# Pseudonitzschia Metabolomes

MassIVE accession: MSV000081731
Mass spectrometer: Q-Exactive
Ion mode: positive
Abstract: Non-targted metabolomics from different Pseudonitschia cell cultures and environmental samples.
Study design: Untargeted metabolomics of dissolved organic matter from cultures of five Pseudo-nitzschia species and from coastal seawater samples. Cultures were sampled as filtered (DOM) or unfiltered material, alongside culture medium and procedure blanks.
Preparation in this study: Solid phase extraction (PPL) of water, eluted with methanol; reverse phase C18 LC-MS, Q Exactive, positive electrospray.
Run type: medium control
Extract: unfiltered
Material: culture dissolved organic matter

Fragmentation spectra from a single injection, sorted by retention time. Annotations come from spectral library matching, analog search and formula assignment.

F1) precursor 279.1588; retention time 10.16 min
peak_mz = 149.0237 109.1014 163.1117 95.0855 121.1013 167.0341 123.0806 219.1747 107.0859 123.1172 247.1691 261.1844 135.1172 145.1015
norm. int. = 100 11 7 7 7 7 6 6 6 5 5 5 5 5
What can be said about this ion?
[M+H]+ of C16H22O4. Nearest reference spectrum Dibutyl phthalate, CCCCOC(=O)c1ccccc1C(=O)OCCCC; the fit is partial, so an isomer is as likely. (Benzene and substituted derivatives).
Peak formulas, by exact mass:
167.0341: C8H7O4+
149.0237: C8H5O3+
135.1172: C10H15+
123.1172: C9H15+
123.0806: C8H11O+
121.1013: C9H13+
109.1014: C8H13+
95.0855: C7H11+

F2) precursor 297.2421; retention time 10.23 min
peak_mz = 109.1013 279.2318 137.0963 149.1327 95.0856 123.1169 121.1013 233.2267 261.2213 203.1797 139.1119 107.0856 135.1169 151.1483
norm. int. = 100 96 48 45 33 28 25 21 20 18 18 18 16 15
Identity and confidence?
C18H32O3, [M+H]+: FA 18:2;O or an isomer (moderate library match). (fatty acid).
Peak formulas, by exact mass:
279.2318: C18H31O2+ loss of H2O
261.2213: C18H29O+ loss of 2 H2O
233.2267: C17H29+ loss of CH2O2 + H2O
151.1483: C11H19+
149.1327: C11H17+
139.1119: C9H15O+
135.1169: C10H15+
123.1169: C9H15+
121.1013: C9H13+
109.1013: C8H13+
107.0856: C8H11+
95.0856: C7H11+

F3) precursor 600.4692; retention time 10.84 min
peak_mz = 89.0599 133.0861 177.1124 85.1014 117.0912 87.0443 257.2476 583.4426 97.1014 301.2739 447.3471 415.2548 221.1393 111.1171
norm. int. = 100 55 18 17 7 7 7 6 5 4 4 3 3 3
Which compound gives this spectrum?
Putatively Polidocanol (C30H62O10, [M+NH4]+): CCCCCCCCCCCCOCCOCCOCCOCCOCCOCCOCCOCCOCCO Branching and double-bond position are not determined by this spectrum. (Organooxygen compounds).
Peak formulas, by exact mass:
583.4426: C30H63O10+ loss of NH3
415.2548: C18H39O10+
301.2739: C18H37O3+
257.2476: C16H33O2+
221.1393: C10H21O5+
177.1124: C8H17O4+
133.0861: C6H13O3+
117.0912: C6H13O2+
111.1171: C8H15+
97.1014: C7H13+
89.0599: C4H9O2+
87.0443: C4H7O2+
85.1014: C6H13+

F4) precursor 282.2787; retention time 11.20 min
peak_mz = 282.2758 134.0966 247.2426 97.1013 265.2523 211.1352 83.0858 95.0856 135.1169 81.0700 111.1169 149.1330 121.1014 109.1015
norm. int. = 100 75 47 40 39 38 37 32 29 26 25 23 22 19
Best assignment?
Formula only (level 4): C18H35NO, [M+H]+.
Peak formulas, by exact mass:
265.2523: C18H33O+ loss of NH3
247.2426: C18H31+ loss of H2O + NH3
149.1330: C11H17+
135.1169: C10H15+
121.1014: C9H13+
111.1169: C8H15+
109.1015: C8H13+
97.1013: C7H13+
95.0856: C7H11+
83.0858: C6H11+
81.0700: C6H9+
